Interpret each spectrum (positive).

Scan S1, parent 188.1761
# >40%
60.0812 [C3H10N+],84.0809 [C5H10N+],130.0502,130.0866
# 10-40%
70.0654 [C4H8N+],72.0811 [C4H10N+],100.0758 [C5H10NO+ (C4H12N2 lost)],124.0372,129.1025 [C6H13N2O+ (C3H9N lost)],171.1493 [C9H19N2O+ (NH3 lost)]
ID: Ion formula C9H22N3O+; adduct and structure open. Retention time: 0.2 min.
Candidates, with the chance of each: N1-Acetylspermidine, CC(=O)NCCCNCCCCN as [M+H]+ (15%) | C[N+](C)(C)CC(=O)NCCCCN as [M]+ (in silico) (11%) | not listed (74%)

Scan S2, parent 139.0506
# >40%
121.0399 [C6H5N2O+ (H2O lost)],139.0506 [precursor]
# 10-40%
80.9480,112.0395 [C5H6NO2+ (HCN lost)]
# <10%
74.0967,82.9450,93.0449 [C5H5N2+ (CH2O2 lost)],95.0605 [C5H7N2+ (CO2 lost)],111.9686,117.9907
ID: Ion C6H7N2O2+, likely [M+H]+ of C6H6N2O2; structure open. Retention time: 0.3 min.
Candidates for C6H6N2O2 [M+H]+, with the chance of each: 2-aminonicotinic acid, Nc1ncccc1C(=O)O (8%) | Urocanic acid, O=C(O)C=Cc1cnc[nH]1 (8%) | not listed (84%)

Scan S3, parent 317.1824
# >40%
86.0966 [C5H12N+]
# 10-40%
72.0811 [C4H10N+],90.0551 [C3H8NO2+],143.1183 [C7H15N2O+],147.0768 [C5H11N2O3+],205.0826 [C7H13N2O5+]
# <10%
84.0809 [C5H10N+],118.0864 [C5H12NO2+],171.1128 [C8H15N2O2+],204.0985 [C7H14N3O4+]
ID: Ion C13H25N4O5+, likely [M+H]+ of C13H24N4O5; structure open. Retention time: 0.5 min.

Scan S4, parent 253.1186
# >40%
84.0810 [C5H10N+],87.0443 [C4H7O2+],120.0811 [C8H10N+],136.0762 [C8H10NO+],137.0461,150.1031,182.0819 [C9H12NO3+ (C3H5NO lost)],195.1135 [C10H15N2O2+ (C2H2O2 lost)]
# 10-40%
165.0550 [C9H9O3+ (C3H8N2O lost)],237.1347
ID: Ion C12H17N2O4+, likely [M+H]+ of C12H16N2O4; structure open. Retention time: 0.5 min.
Candidates for C12H16N2O4 [M+H]+, with the chance of each: CC(N)C(=O)NC(Cc1ccc(O)cc1)C(=O)O (47%) | CNCC(=O)NC(Cc1ccc(O)cc1)C(=O)O (14%) | not listed (39%)

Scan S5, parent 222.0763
# >40%
147.0444 [C9H7O2+ (C2H5NO2 lost)]
# 10-40%
119.0494 [C8H7O+],148.0477,155.9749,177.9570,200.9729
# <10%
58.0657 [C3H8N+],113.9641,141.9593,156.9829
ID: Ion formula C11H12NO4+; adduct and structure open. Retention time: 1.7 min.

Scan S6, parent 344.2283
# >40%
89.0598 [C4H9O2+ (piece *CCOCCO)],133.0863 [C6H13O3+ (piece *CCOCCOCCO)]
# 10-40%
177.1125 [C8H17O4+ (piece *CCOCCOCCOCCO)],327.2012 [C14H31O8+ (NH3 lost)]
# <10%
72.0810,86.0965,90.0631,116.0709,134.0896,201.1238
ID: heptaethylene glycol, OCCOCCOCCOCCOCCOCCOCCO; C14H30O8, [M+NH4]+. No standard was run. Retention time: 2.2 min.
Candidates for C14H30O8 [M+NH4]+, with the chance of each: heptaethylene glycol, OCCOCCOCCOCCOCCOCCOCCO (95%) | not listed (5%)

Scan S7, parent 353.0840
# >40%
130.0502 [C5H8NO3+],134.0274 [C4H8NO2S+]
# 10-40%
61.0111 [C2H5S+],84.0445 [C4H6NO+],88.0217 [C3H6NS+],172.0606 [C7H10NO4+]
# <10%
84.0809 [C5H10N+],130.0867 [C6H12NO2+],131.0536,259.0747 [C10H15N2O4S+ (C2H6O2S lost)]
ID: Ion C12H21N2O6S2+, likely [M+H]+ of C12H20N2O6S2; structure open. Retention time: 2.2 min.
Candidates for C12H20N2O6S2 [M+H]+, with the chance of each: CSCSCC(NC(=O)CCC(NC(C)=O)C(=O)O)C(=O)O (in silico) (17%) | not listed (83%)

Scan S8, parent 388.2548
# >40%
89.0598 [C4H9O2+ (piece *CCOCCO)],133.0863 [C6H13O3+ (piece *CCOCCOCCO)]
# 10-40%
177.1124 [C8H17O4+ (piece *CCOCCOCCOCCO)],371.2278 [C16H35O9+ (NH3 lost)]
# <10%
87.0442,90.0631,134.0896
ID: Octaethylene glycol, OCCOCCOCCOCCOCCOCCOCCOCCO; C16H34O9, [M+NH4]+. No standard was run. Retention time: 2.4 min.
Candidates for C16H34O9 [M+NH4]+, with the chance of each: Octaethylene glycol, OCCOCCOCCOCCOCCOCCOCCOCCO (90%) | not listed (10%)

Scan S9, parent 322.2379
# >40%
91.0543 [C7H7+],322.2376 [precursor]
# 10-40%
58.0656 [C3H8N+],135.0808 [C9H11O+],230.1754 [C12H24NO3+ (C7H8 lost)]
# <10%
92.0577,93.0700 [C7H9+],151.1118 [C10H15O+],179.1072 [C11H15O2+],214.1805 [C12H24NO2+]
ID: Ion formula C19H32NO3+; adduct and structure open. Retention time: 2.7 min.
Candidates for C19H32NO3 [M]+, with the chance of each: C[N+](C)(CCCCCCCCC(O)C(=O)O)Cc1ccccc1 (in silico) (17%) | not listed (83%)

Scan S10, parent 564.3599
# >40%
89.0598 [C4H9O2+],133.0863 [C6H13O3+]
# 10-40%
87.0442 [C4H7O2+],177.1124 [C8H17O4+]
# <10%
90.0632
ID: Tentative: dodecaethylene glycol (C24H50O13, [M+NH4]+), OCCOCCOCCOCCOCCOCCOCCOCCOCCOCCOCCOCCO, or a close isomer. Retention time: 2.7 min.

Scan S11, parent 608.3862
# >40%
89.0598 [C4H9O2+],133.0863 [C6H13O3+]
# 10-40%
87.0442 [C4H7O2+],177.1124 [C8H17O4+]
# <10%
90.0632,131.0708,134.0896
ID: Level 3: C26H54O14 | [M+NH4]+ | HO-PEG13-OH or isomer | OCCOCCOCCOCCOCCOCCOCCOCCOCCOCCOCCOCCOCCO. Retention time: 2.8 min.

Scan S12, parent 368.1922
# >40%
111.1171 [C8H15+],139.1122 [C9H15O+],157.1224 [C9H17O2+]
# 10-40%
69.0703 [C5H9+],127.0758 [C7H11O2+],140.1156,141.0186 [C6H5O4+],158.1259
# <10%
116.0709,121.1015 [C9H13+]
ID: Ion C15H30NO9+, likely [M+NH4]+ of C15H26O9; structure open. Retention time: 2.8 min.

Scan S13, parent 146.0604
# >40%
100.1122,118.0654 [C8H8N+ (CO lost)],146.0604 [precursor]
# 10-40%
101.1156
# <10%
84.0809,88.9527,91.0542 [C7H7+ (C2HNO lost)],119.0688,122.0194,123.9648
ID: Ion formula C9H8NO+; adduct and structure open. Retention time: 2.9 min.

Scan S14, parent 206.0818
# >40%
131.0495 [C9H7O+ (C2H5NO2 lost)]
# 10-40%
84.9598,132.0527
# <10%
102.9705,103.0544 [C8H7+],125.9866,143.9972
ID: Ion formula C11H12NO3+; adduct and structure open. Retention time: 3.0 min.

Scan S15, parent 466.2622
# >40%
126.0223 [C2H8NO3S+]
# 10-40%
89.0598,133.0863,159.1168 [C12H15+],161.1328 [C12H17+],281.2268 [C21H29+],323.2362 [C23H31O+]
# <10%
81.0701 [C6H9+],173.1328 [C13H17+],305.2266 [C23H29+]
ID: Ion formula C25H40NO5S+; adduct and structure open. Retention time: 3.1 min.

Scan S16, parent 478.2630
# >40%
126.0223 [C2H8NO3S+],335.2361 [C24H31O+]
# 10-40%
91.8879,91.8907,95.0857 [C7H11+],157.1007 [C12H13+],208.0643 [C7H14NO4S+],211.1484 [C16H19+],317.2271 [C24H29+],353.2486 [C24H33O2+]
ID: Ion formula C26H40NO5S+; adduct and structure open. Retention time: 3.2 min.

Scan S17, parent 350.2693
# >40%
135.0808 [C9H11O+],350.2691 [precursor]
# 10-40%
57.0340 [C3H5O+],58.0656 [C3H8N+],117.0701 [C9H9+],214.1805 [C12H24NO2+]
# <10%
93.0700 [C7H9+],136.0841,215.1838,216.1960 [C12H26NO2+]
ID: Ion formula C21H36NO3+; adduct and structure open. Retention time: 3.2 min.

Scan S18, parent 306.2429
# >40%
91.0543 [C7H7+],306.2430 [precursor]
# 10-40%
58.0657 [C3H8N+],214.1806 [C12H24NO2+ (C7H8 lost)]
# <10%
92.0577,119.0859 [C9H11+],215.1839
ID: Ion formula C19H32NO2+; adduct and structure open. Retention time: 3.4 min.

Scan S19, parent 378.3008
# >40%
91.0543 [C7H7+],378.3007 [precursor]
# 10-40%
58.0656 [C3H8N+],119.0858 [C9H11+],202.1232 [C13H16NO+],286.2378 [C16H32NO3+ (C7H8 lost)]
# <10%
92.0577,258.2064 [C14H28NO3+],270.2439 [C16H32NO2+],287.2417
ID: Ion formula C23H40NO3+; adduct and structure open. Retention time: 3.4 min.

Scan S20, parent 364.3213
# >40%
364.3211 [precursor]
# 10-40%
58.0656 [C3H8N+],91.0543 [C7H7+],119.0859 [C9H11+],272.2584 [C16H34NO2+ (C7H8 lost)]
# <10%
120.0892,135.0807 [C9H11O+],244.2272 [C14H30NO2+],256.2638 [C16H34NO+],285.0753
ID: Ion C23H42NO2+, likely [M]+ of C23H42NO2; structure open. Class: Benzene and substituted derivatives. Retention time: 3.4 min.
Candidates for C23H42NO2 [M]+, with the chance of each: benzoxonium chloride, CCCCCCCCCCCC[N+](CCO)(CCO)Cc1ccccc1 (21%) | C[N+](C)(CCCCCCCCCCCCC(O)CO)Cc1ccccc1 (in silico) (14%) | not listed (65%)

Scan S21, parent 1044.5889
# >40%
126.0223 [C2H8NO3S+]
# 10-40%
335.2370,496.2728
# <10%
91.8898,208.0641 [C7H14NO4S+],317.2271,353.2473,460.2515,478.2623,497.2753
ID: Ion C52H90N3O14S2+, likely [2M+NH4]+ of C26H43NO7S; structure open. This ion alone may not settle the call. Retention time: 3.5 min.

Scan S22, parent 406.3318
# >40%
91.0543 [C7H7+],406.3318 [precursor]
# 10-40%
58.0656 [C3H8N+],314.2691 [C18H36NO3+ (C7H8 lost)]
# <10%
92.0576,119.0857,296.2585 [C18H34NO2+],298.2736 [C18H36NO2+],315.2726
ID: Ion C25H44NO3+, likely [M]+ of C25H44NO3; structure open. Retention time: 3.8 min.
Candidates for C25H44NO3 [M]+, with the chance of each: C[N+](C)(CCCCCCCCCCCCCCC(O)C(=O)O)Cc1ccccc1 (in silico) (18%) | not listed (82%)

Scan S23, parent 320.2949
# >40%
119.0858 [C9H11+],320.2949 [precursor]
# 10-40%
91.0543 [C7H7+],120.0892,200.2014 [C12H26NO+]
# <10%
58.0656 [C3H8N+],228.2321
ID: Ion C21H38NO+, likely [M]+ of C21H38NO; structure open. Retention time: 3.8 min.
Candidates for C21H38NO [M]+, with the chance of each: CCc1ccc(C[N+](C)(C)CCCCCCCCCCO)cc1 (in silico) (13%) | not listed (87%)

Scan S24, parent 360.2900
# >40%
119.0859 [C9H11+],360.2899 [precursor]
# 10-40%
58.0656 [C3H8N+],105.0701 [C8H9+],133.0652 [C9H9O+],226.2168 [C14H28NO+]
# <10%
81.0703 [C6H9+],91.8904,97.0649 [C6H9O+],228.2328 [C14H30NO+]
ID: Ion formula C23H38NO2+; adduct and structure open. Retention time: 3.8 min.

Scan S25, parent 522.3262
# >40%
126.0222 [C2H8NO3S+]
# 10-40%
81.0701 [C6H9+],109.1014 [C8H13+],148.0043,149.1328 [C11H17+],159.1173 [C12H15+],161.1328 [C12H17+],175.1482 [C13H19+],199.1485 [C15H19+],379.3001 [C27H39O+]
ID: Ion formula C29H48NO5S+; adduct and structure open. Retention time: 3.9 min.

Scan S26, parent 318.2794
# >40%
91.0543 [C7H7+],318.2793 [precursor]
# 10-40%
58.0656 [C3H8N+],226.2167 [C14H28NO+ (C7H8 lost)]
# <10%
91.8898,92.0576,119.0857 [C9H11+],227.2202,228.2324
ID: Ion formula C21H36NO+; adduct and structure open. Retention time: 3.9 min.

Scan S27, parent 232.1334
# >40%
204.1024 [C12H14NO2+ (C2H4 lost)],232.1334 [precursor]
# 10-40%
97.0649 [C6H9O+]
# <10%
96.9220,140.1162,151.0326,189.0789,205.1059,208.9554,217.1100
ID: Ion formula C14H18NO2+; adduct and structure open. Retention time: 4.0 min.

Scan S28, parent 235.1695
# >40%
217.1590 [C15H21O+ (H2O lost)]
# 10-40%
89.0599,98.9191,218.1628,235.1696 [precursor]
# <10%
73.9580,86.0967,155.1061 [C9H15O2+ (C6H8 lost)],212.7586,228.1028
ID: Ion formula C15H23O2+; adduct and structure open. Retention time: 4.3 min.

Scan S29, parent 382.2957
# >40%
69.0702 [C5H9+],85.0285 [C4H5O2+],382.2954 [precursor]
# 10-40%
60.0812 [C3H10N+],109.1014 [C8H13+],123.1171 [C9H15+]
# <10%
81.0701 [C6H9+],83.0856 [C6H11+],97.1014 [C7H13+],144.1020 [C7H14NO2+]
ID: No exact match. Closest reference: CAR 18:2 ([M+H]+ 424.3421), shifted by -42.0470 (-C3H6). (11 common, 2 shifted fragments) That gives C22H39NO4 ([M+H]+). Reads as C3H6 fewer (shorter chain). The link is tentative. Retention time: 4.5 min.

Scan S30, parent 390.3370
# >40%
91.0543 [C7H7+],390.3370 [precursor]
# 10-40%
58.0657 [C3H8N+],149.0236,298.2744 [C18H36NO2+ (C7H8 lost)]
# <10%
57.0704 [C4H9+],71.0859 [C5H11+],92.0576,167.0341,299.2778
ID: Ion C25H44NO2+, likely [M]+ of C25H44NO2; structure open. Retention time: 4.6 min.
Candidates for C25H44NO2 [M]+, with the chance of each: C[N+](C)(CCCCCCCCCCCCCCCC(=O)O)Cc1ccccc1 (in silico) (17%) | COC(=O)CCCCCCCCCCCCCC[N+](C)(C)Cc1ccccc1 (in silico) (4%) | not listed (79%)

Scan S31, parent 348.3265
# >40%
135.0808 [C9H11O+],348.3263 [precursor]
# 10-40%
57.0340 [C3H5O+],58.0656 [C3H8N+],117.0701 [C9H9+],212.2377 [C14H30N+]
# <10%
93.0700,136.0842,213.2411,214.2533 [C14H32N+]
ID: Ion formula C23H42NO+; adduct and structure open. Class: Benzene and substituted derivatives. Retention time: 4.7 min.

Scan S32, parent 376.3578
# >40%
91.0543 [C7H7+],376.3577 [precursor]
# 10-40%
58.0656 [C3H8N+],284.2950 [C18H38NO+ (C7H8 lost)]
# <10%
90.9766,91.8899,92.0576,119.0859 [C9H11+],285.2990
ID: Ion C25H46NO+, likely [M]+ of C25H46NO; structure open. Retention time: 4.7 min.
Candidates for C25H46NO [M]+, with the chance of each: C[N+](C)(CCCCCCCCCCCCCCCCO)Cc1ccccc1 (in silico) (18%) | not listed (82%)

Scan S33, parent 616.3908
# >40%
89.0598 [C4H9O2+],133.0863 [C6H13O3+]
# 10-40%
57.0704 [C4H9+],71.0859 [C5H11+],85.1013 [C6H13+],177.1125 [C8H17O4+],283.1755 [C12H27O7+],423.3308 [C22H47O7+]
# <10%
91.8884,103.9077
ID: Ion C28H58NO13+, likely [M+NH4]+ of C28H54O13; structure open. Class: Organooxygen compounds. Retention time: 4.8 min.
Candidates for C28H54O13 [M+NH4]+, with the chance of each: CCCCCCCCCCOCCOCCOCCOCCOCCOCCOC1OC(C(=O)O)C(O)C(O)C1O (in silico) (18%) | not listed (82%)

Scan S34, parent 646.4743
# >40%
89.0598 [C4H9O2+]
# 10-40%
57.0704 [C4H9+],71.0859 [C5H11+],85.1014 [C6H13+],117.0912 [C6H13O2+],133.0863 [C6H13O3+],177.1125 [C8H17O4+]
# <10%
73.0651 [C4H9O+],87.0442 [C4H7O2+],626.1133
ID: Ion C31H68NO12+, likely [M+NH4]+ of C31H64O12; structure open. Retention time: 5.0 min.
Candidates for C31H64O12 [M+NH4]+, with the chance of each: CCCCCCCCCOCCOCCOCCOCCOCCOCCOCCOCCOCCOCCOCCO (45%) | not listed (55%)

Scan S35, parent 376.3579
# >40%
135.0808 [C9H11O+],376.3577 [precursor]
# 10-40%
57.0340 [C3H5O+],58.0656 [C3H8N+],117.0702 [C9H9+],240.2686 [C16H34N+],242.2842 [C16H36N+]
# <10%
90.9767,136.0843,241.2720
ID: Ion C25H46NO+, likely [M]+ of C25H46NO; structure open. Class: Benzene and substituted derivatives. Retention time: 5.1 min.
Candidates for C25H46NO [M]+, with the chance of each: CCCCCCCCCCCCCC[N+](C)(C)C(C)C(O)c1ccccc1 (in silico) (23%) | not listed (77%)

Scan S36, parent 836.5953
# >40%
89.0598 [C4H9O2+]
# 10-40%
57.0704 [C4H9+],71.0859 [C5H11+],85.1013 [C6H13+],87.0442 [C4H7O2+],133.0863 [C6H13O3+]
# <10%
73.0651 [C4H9O+],104.1072,117.0912 [C6H13O2+],177.1126 [C8H17O4+]
ID: Ion C40H86NO16+, likely [M+NH4]+ of C40H82O16; structure open. Retention time: 5.3 min.
Candidates for C40H82O16 [M+NH4]+, with the chance of each: CCCCCCCCCCOCCOCCOCCOCCOCCOCCOCCOCCOCCOCCOCCOCCOCCOCCOCCO (48%) | not listed (52%)

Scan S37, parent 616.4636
# >40%
89.0598 [C4H9O2+]
# 10-40%
57.0704 [C4H9+],71.0859 [C5H11+],85.1013 [C6H13+],133.0863 [C6H13O3+],177.1122 [C8H17O4+]
# <10%
73.0651 [C4H9O+],87.0442 [C4H7O2+],90.0632,117.0914 [C6H13O2+]
ID: Ion C30H66NO11+, likely [M+NH4]+ of C30H62O11; structure open. Retention time: 5.3 min.
Candidates for C30H62O11 [M+NH4]+, with the chance of each: CCCCCCCCCCOCCOCCOCCOCCOCCOCCOCCOCCOCCOCCO (46%) | not listed (54%)

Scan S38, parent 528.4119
# >40%
89.0597 [C4H9O2+],133.0862 [C6H13O3+]
# 10-40%
57.0704 [C4H9+],71.0859 [C5H11+],73.0652 [C4H9O+],85.1013 [C6H13+],91.8884,91.8911,229.2164 [C14H29O2+]
# <10%
507.4775
ID: Ion C26H58NO9+, likely [M+NH4]+ of C26H54O9; structure open. Retention time: 5.4 min.
Candidates for C26H54O9 [M+NH4]+, with the chance of each: CCCCCCCCCCOCCOCCOCCOCCOCCOCCOCCOCCO (51%) | not listed (49%)

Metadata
Species: Mus musculus
Acquired on: Q Exactive
Preparation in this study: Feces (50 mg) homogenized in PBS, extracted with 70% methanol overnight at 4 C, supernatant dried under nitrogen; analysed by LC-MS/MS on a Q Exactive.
Sample: treatment: mono-colonized with Clostridium sporogenes; material: feces
Study: Mono-Colonized GF Reporter Mice
Keywords: Germ-free, Mouse
